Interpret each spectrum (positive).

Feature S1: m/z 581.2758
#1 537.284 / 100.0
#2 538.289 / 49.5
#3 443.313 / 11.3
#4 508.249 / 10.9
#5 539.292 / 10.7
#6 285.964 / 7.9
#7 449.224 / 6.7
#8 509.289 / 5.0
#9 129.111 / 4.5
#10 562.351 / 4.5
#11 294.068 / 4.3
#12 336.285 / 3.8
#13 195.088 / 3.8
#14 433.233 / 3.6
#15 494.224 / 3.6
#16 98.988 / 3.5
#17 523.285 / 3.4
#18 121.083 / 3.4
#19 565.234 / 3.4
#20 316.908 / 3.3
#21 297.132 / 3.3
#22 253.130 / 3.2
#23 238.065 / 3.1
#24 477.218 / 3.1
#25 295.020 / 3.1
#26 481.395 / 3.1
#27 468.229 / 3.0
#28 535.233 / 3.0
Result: Unassigned. Retention time: 7.2 min.

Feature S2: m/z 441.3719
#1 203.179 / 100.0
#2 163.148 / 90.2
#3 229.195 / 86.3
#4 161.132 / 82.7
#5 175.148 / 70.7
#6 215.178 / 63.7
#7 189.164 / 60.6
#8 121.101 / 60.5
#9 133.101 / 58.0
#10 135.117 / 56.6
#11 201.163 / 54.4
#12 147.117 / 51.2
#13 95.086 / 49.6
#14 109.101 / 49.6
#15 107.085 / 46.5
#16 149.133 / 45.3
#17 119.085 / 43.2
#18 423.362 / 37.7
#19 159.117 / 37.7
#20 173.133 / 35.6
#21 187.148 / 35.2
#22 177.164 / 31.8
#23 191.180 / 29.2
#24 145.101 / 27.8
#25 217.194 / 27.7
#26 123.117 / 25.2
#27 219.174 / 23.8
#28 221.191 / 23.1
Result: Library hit: Soyaspongenol C; C30H48O2; [M+H]+; CC1(C)C=CC2(C)CCC3(C)C(=CCC4C5(C)CCC(O)C(C)(CO)C5CCC43C)C2C1. Retention time: 7.3 min.
Assigned peaks: 95.086 C7H11+; 107.085 C8H11+; 109.101 C8H13+; 119.085 C9H11+; 121.101 C9H13+; 123.117 C9H15+; 133.101 C10H13+; 135.117 C10H15+; 145.101 C11H13+; 147.117 C11H15+; 149.133 C11H17+; 159.117 C12H15+; 161.132 C12H17+; 163.148 C12H19+; 173.133 C13H17+; 175.148 C13H19+; 177.164 C13H21+; 187.148 C14H19+; 189.164 C14H21+; 191.180 C14H23+; 201.163 C15H21+; 203.179 C15H23+; 215.178 C16H23+; 217.194 C16H25+; 219.174 C15H23O+; 221.191 C15H25O+; 229.195 C17H25+; 423.362 C30H47O+ (loss of H2O)

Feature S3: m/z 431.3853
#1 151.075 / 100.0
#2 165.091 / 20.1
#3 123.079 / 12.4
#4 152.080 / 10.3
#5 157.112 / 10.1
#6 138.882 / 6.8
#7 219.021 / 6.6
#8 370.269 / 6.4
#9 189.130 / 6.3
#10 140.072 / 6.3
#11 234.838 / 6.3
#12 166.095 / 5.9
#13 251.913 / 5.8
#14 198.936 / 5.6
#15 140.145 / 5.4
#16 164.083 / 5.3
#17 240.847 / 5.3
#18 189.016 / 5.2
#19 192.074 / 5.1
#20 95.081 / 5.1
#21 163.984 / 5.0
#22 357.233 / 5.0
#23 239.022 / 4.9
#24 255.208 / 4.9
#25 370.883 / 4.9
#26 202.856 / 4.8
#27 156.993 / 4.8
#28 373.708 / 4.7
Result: No confident match or formula. Retention time: 7.6 min.

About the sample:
Source: Mus musculus
Acquired on: impact
Study design: Mouse caecum tissue extracts were profiled by untargeted LC-MS/MS to study metabolites linked to intestinal FXR agonism and colon cancer. Runs include healthy caecum samples, colorectal cancer samples, solvent blanks, wash runs and standard mixes.
Sample: health: healthy; method: C18 RP-UHPLC, Bruker Maxis Impact, positive ESI; material: caecum tissue; extract: methanol-water (1:1)
Title: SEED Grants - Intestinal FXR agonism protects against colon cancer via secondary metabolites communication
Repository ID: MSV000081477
